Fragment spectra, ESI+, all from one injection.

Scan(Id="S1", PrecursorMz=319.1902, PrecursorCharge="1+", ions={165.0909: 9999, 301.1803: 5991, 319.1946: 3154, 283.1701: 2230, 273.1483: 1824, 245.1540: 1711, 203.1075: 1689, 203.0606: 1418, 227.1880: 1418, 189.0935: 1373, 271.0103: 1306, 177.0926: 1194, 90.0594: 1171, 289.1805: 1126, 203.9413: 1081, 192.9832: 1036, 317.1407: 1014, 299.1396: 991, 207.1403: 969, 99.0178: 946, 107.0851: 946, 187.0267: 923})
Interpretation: Ion formula C19H27O4+; adduct and structure open. RT 298 s.
Peaks: 107.0851 C8H11+; 165.0909 C10H13O2+ loss of C9H14O2; 203.1075 C13H15O2+ loss of C6H12O2; 245.1540 C16H21O2+ loss of C3H6O2; 273.1483 C17H21O3+ loss of C2H6O; 283.1701 C19H23O2+ loss of 2 H2O; 289.1805 C18H25O3+ loss of CH2O; 301.1803 C19H25O3+ loss of H2O

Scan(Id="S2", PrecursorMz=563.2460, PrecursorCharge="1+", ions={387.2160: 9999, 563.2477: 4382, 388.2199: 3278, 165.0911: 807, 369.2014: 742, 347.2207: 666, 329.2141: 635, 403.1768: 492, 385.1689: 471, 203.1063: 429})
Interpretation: Ion C27H40NaO11+, likely [M+Na]+ of C27H40O11; structure open. RT 333 s.
Peaks: 165.0911 C10H13O2+; 203.1063 C13H15O2+; 347.2207 C19H32NaO4+; 387.2160 C23H31O5+ loss of C4H9NaO6; 403.1768 C22H27O7+ loss of C5H13NaO4; 563.2477 C27H40NaO11+ (precursor)

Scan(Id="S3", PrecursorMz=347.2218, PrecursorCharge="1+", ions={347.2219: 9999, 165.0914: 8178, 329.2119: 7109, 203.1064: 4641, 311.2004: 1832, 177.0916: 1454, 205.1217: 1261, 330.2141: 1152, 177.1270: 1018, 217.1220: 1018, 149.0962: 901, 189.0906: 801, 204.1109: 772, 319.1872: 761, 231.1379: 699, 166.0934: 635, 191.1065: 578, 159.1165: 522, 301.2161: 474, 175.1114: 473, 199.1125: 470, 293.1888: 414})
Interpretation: Ion formula C21H31O4+; adduct and structure open. RT 335 s.
Peaks: 149.0962 C10H13O+ loss of C11H18O3; 159.1165 C12H15+ loss of C9H16O4; 165.0914 C10H13O2+ loss of C11H18O2; 175.1114 C12H15O+ loss of C9H16O3; 177.0916 C11H13O2+ loss of C10H18O2; 177.1270 C12H17O+ loss of C9H14O3; 189.0906 C12H13O2+ loss of C9H18O2; 191.1065 C12H15O2+ loss of C9H16O2; 199.1125 C14H15O+ loss of C7H16O3; 203.1064 C13H15O2+ loss of C8H16O2; 205.1217 C13H17O2+ loss of C8H14O2; 217.1220 C14H17O2+ loss of C7H14O2; 231.1379 C15H19O2+ loss of C6H12O2; 301.2161 C20H29O2+ loss of CH2O2; 311.2004 C21H27O2+ loss of 2 H2O; 329.2119 C21H29O3+ loss of H2O; 347.2219 C21H31O4+ (precursor)

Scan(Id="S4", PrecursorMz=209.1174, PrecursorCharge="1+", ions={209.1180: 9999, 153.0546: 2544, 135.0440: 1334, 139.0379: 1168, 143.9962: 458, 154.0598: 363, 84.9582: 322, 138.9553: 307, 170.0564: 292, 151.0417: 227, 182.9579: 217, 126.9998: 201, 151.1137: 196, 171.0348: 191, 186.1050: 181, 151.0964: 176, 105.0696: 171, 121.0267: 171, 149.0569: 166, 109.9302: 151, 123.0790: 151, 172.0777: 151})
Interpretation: Ion formula C12H17O3+; adduct and structure open. RT 375 s.
Peaks: 105.0696 C8H9+ loss of C4H8O3; 135.0440 C8H7O2+ loss of C4H10O; 153.0546 C8H9O3+ loss of C4H8; 209.1180 C12H17O3+ (precursor)

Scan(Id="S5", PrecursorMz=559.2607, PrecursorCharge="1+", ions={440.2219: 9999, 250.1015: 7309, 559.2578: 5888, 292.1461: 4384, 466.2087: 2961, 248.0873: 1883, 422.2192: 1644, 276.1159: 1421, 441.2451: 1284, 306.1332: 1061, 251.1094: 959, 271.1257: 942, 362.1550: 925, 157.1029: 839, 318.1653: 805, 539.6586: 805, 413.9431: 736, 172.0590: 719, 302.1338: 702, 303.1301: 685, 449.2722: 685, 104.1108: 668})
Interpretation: Ion C33H36FN2O5+, likely [M+H]+ of C33H35FN2O5; structure open. RT 414 s.
Peaks: 157.1029 C9H14FO+; 248.0873 C17H11FN+; 276.1159 C16H17FO3+•; 292.1461 C20H20O2+•; 302.1338 C21H17FN+; 303.1301 C20H16FN2+; 306.1332 C16H20NO5+; 318.1653 C22H21FN+; 422.2192 C25H30N2O4+•; 440.2219 C29H30NO3+ loss of C4H6FNO2; 559.2578 C33H36FN2O5+ (precursor)

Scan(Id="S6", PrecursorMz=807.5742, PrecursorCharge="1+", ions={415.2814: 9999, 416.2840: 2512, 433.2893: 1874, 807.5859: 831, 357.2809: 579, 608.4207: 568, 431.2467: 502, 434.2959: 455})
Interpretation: Ion formula C48H80NaO8+; adduct and structure open. Class: Steroids and steroid derivatives. RT 423 s.
Peaks: 415.2814 C24H40NaO4+; 433.2893 C33H37+

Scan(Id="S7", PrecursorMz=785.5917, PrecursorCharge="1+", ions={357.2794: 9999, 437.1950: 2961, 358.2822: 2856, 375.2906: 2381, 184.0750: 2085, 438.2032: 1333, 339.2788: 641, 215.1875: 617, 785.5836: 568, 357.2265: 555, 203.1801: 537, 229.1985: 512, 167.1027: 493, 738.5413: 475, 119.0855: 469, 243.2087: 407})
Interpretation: Ion formula C48H81O8+; adduct and structure open. RT 424 s.
Peaks: 119.0855 C9H11+; 203.1801 C15H23+; 357.2265 C19H33O6+; 357.2794 C24H37O2+; 375.2906 C24H39O3+

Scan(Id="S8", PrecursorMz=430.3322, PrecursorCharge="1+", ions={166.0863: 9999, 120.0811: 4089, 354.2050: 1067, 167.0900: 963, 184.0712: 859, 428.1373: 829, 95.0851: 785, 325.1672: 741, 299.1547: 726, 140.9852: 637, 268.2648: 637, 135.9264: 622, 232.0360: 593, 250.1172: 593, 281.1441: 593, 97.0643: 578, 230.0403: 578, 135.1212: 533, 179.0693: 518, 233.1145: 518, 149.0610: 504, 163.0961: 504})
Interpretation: Ion formula C27H44NO3+; adduct and structure open. RT 638 s.
Peaks: 95.0851 C7H11+; 97.0643 C6H9O+; 120.0811 C8H10N+; 166.0863 C9H12NO2+

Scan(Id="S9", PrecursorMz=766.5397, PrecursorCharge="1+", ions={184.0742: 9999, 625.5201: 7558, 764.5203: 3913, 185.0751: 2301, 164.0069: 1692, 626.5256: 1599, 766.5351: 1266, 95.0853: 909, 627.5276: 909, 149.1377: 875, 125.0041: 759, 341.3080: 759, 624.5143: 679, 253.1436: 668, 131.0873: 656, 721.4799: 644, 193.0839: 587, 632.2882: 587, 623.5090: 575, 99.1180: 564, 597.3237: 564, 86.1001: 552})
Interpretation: Ion formula C43H77NO8P+; adduct and structure open. RT 867 s.
Peaks: 95.0853 C7H11+; 184.0742 C5H15NO4P+; 253.1436 C14H21O4+; 625.5201 C41H69O4+ loss of C2H8NO4P; 721.4799 C41H70O8P+ loss of C2H7N; 766.5351 C43H77NO8P+ (precursor)

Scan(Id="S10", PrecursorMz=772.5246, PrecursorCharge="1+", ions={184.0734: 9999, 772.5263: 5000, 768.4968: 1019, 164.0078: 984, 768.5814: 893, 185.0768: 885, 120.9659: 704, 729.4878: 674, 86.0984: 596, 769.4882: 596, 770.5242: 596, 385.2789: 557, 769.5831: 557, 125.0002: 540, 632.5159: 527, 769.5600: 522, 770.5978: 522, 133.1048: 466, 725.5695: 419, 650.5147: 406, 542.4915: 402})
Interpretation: Ion formula C43H76NNaO7P+; adduct and structure open. Class: Glycerophospholipids. Another ion of the same compound would help confirm this. RT 879 s.
Peaks: 164.0078 C2H8NNaO4P+; 542.4915 C34H65NNaO2+; 650.5147 C42H68NO4+ loss of CH8NaO3P; 772.5263 C43H76NNaO7P+ (precursor)

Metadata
Source: Homo sapiens
Mass spectrometer: maXis 4G
Preparation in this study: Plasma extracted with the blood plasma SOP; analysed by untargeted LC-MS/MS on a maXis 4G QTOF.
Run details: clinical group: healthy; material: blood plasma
Study: Nobel twin study blood plasma
